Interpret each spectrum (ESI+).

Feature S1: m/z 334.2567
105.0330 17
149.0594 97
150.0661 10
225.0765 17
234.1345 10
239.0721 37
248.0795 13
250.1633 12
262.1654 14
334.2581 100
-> Unknown. RT = 391 s

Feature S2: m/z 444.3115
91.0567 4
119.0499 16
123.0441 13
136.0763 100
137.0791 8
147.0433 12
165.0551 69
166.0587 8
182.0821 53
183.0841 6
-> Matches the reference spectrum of FA 18:2 amide of tyrosine: C27H41NO4, ion [M+H]+. RT = 469 s.
Assigned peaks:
  m/z 119.0499 C8H7O+
  m/z 123.0441 C7H7O2+
  m/z 136.0763 C8H10NO+
  m/z 165.0551 C9H9O3+
  m/z 182.0821 C9H12NO3+

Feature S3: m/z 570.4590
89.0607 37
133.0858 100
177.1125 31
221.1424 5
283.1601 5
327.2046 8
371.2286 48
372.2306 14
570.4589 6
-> C29H64NO9+; most likely C29H60O9 as [M+NH4]+. No structure assigned. Likely class: Organooxygen compounds. RT = 487 s.
Possible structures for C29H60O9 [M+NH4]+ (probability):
  CCCCCCCCCCCC(C)OCCOCCOCCOCCOCCOCCOCCOCCO: 0.26
  CCCCCCCCCCCCCOCCOCCOCCOCCOCCOCCOCCOCCO: 0.14
  CCCCCCCCCCC(CC)OCCOCCOCCOCCOCCOCCOCCOCCO (in silico): 0.04
  CCCCCCC(CCCCCC)OCCOCCOCCOCCOCCOCCOCCOCCO (in silico): 0.03
  none of these: 0.53
Assigned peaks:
  m/z 89.0607 C4H9O2+
  m/z 133.0858 C6H13O3+
  m/z 177.1125 C8H17O4+
  m/z 371.2286 C16H35O9+
  m/z 570.4589 C29H64NO9+ (precursor)

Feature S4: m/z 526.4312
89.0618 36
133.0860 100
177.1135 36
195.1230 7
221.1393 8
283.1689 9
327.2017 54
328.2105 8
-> C27H60NO8+; most likely C27H56O8 as [M+NH4]+. No structure assigned. RT = 487 s.
Possible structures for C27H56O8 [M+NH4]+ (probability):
  CCCCCCCCCCCCCOCCOCCOCCOCCOCCOCCOCCO: 0.19
  CCCCCCCCCCCC(C)OCCOCCOCCOCCOCCOCCOCCO (in silico): 0.10
  none of these: 0.71
Assigned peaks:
  m/z 195.1230 C8H19O5+
  m/z 327.2017 C14H31O8+

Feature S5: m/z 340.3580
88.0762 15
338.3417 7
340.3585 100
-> C22H46NO+; most likely C22H45NO as [M+H]+. No structure assigned. RT = 601 s.
Possible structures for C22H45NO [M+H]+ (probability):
  4-octadecylmorpholine, CCCCCCCCCCCCCCCCCCN1CCOCC1: 0.15
  N-octadecylbutanamide, CCCCCCCCCCCCCCCCCCNC(=O)CCC: 0.04
  none of these: 0.81
Assigned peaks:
  m/z 88.0762 C4H10NO+
  m/z 340.3585 C22H46NO+ (precursor)

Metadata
Source given for the study: food fermentation metagenome
Mass spectrometer: maXis
Preparation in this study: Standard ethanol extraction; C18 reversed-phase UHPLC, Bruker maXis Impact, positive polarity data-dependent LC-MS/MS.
This injection: extract: ethanol; food description: Organic Traditional Red Miso - Miso Master Organic - miso paste (very brown); dose: 10 uL injection; method: maXis Impact, C18 RP-UHPLC, positive mode LC-MS/MS; material: Miso_fermented_soybean_paste
Study: GFOP - Food - Plate4 fermented
